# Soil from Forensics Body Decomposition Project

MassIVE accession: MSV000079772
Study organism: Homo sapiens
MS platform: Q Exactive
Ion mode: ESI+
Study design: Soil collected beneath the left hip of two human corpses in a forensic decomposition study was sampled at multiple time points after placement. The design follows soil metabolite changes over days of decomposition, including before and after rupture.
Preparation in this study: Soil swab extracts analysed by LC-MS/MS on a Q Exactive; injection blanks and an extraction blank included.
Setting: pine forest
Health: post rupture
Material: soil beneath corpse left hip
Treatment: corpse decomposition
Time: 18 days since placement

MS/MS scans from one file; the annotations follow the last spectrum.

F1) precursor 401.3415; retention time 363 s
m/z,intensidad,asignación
81.070,13,C6H9+
83.086,4,C6H11+
93.070,3,C7H9+
95.086,15,C7H11+
97.102,3,
105.070,3,C8H9+
107.086,4,C8H11+
109.101,8,C8H13+
111.117,3,
119.086,2,C9H11+
121.103,3,
123.117,3,C9H15+
133.101,3,
135.117,5,
145.101,3,C11H13+
147.117,4,C11H15+
149.096,2,C10H13O+
149.133,2,C11H17+
157.101,5,C12H13+
159.117,5,C12H15+
161.096,2,C11H13O+
161.132,2,
163.112,3,C11H15O+
171.117,2,C13H15+
173.132,2,C13H17+
175.112,9,C12H15O+
185.132,2,C14H17+
189.127,2,C13H17O+
211.148,2,C16H19+
213.164,2,C16H21+
253.195,2,
365.320,7,C27H41+ (loss of 2 H2O)
366.324,3,
383.331,12,C27H43O+ (loss of H2O)
384.334,4,
401.341,100,C27H45O2+ (precursor)
F2) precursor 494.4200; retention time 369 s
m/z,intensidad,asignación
79.055,8,C6H7+
81.070,40,C6H9+
83.086,14,C6H11+
91.056,10,
93.070,14,C7H9+
95.086,53,C7H11+
97.065,7,C6H9O+
97.102,11,C7H13+
105.071,13,
107.086,13,C8H11+
109.101,17,C8H13+
119.086,22,C9H11+
121.103,23,
123.082,5,
123.117,9,C9H15+
133.101,19,
135.117,24,
137.133,18,C10H17+
147.119,5,
149.134,7,
161.132,83,C12H17+
162.136,10,
163.148,15,C12H19+
179.143,100,C12H19O+
180.146,13,
181.161,5,
187.151,5,
195.138,8,C12H19O2+
197.154,14,C12H21O2+
215.164,17,C12H23O3+
223.173,7,
245.226,12,C18H29+
263.237,21,C18H31O+
264.245,5,
447.355,5,
459.383,6,C30H51O3+ (loss of H2O + NH3)
F3) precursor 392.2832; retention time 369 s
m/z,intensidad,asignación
81.071,7,
83.087,5,
85.102,7,C6H13+
89.060,19,
95.087,8,
97.102,5,C7H13+
99.082,1,
108.013,4,
109.102,5,C8H13+
111.118,3,
123.118,4,
125.098,2,
126.022,100,C2H8NO3S+
127.027,3,
128.020,4,
133.086,9,
135.118,1,
149.023,43,
150.029,9,
151.029,1,
151.099,1,
167.036,3,
177.114,2,
189.114,1,
195.123,14,
346.141,3,
347.113,2,
349.294,11,

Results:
F1 (401.3415): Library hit: 7-Oxocholesterol; C27H44O2; [M+H]+; CC(C)CCCC(C)C1CCC2C3C(=O)C=C4CC(O)CCC4(C)C3CCC12C. The spectrum does not separate it from Calcidiol (C=C1CCC(O)CC1=CC=C1CCCC2(C)C1CCC2C(C)CCCC(C)(C)O). Compound class: Steroids and steroid derivatives.
F2 (494.4200): Likely formula C30H52O4 ([M+NH4]+, ion C30H56NO4+). Confidence 0.94.
F3 (392.2832): Level 3: C20H41NO4S | [M+H]+ | Tau-C18:0 or isomer | CCCCCCCCCCCCCCCCCC(=O)NCCS(=O)(=O)O Chain, branch and double-bond positions are not determined. Belongs to Lipids and lipid-like molecules / Fatty Acyls.
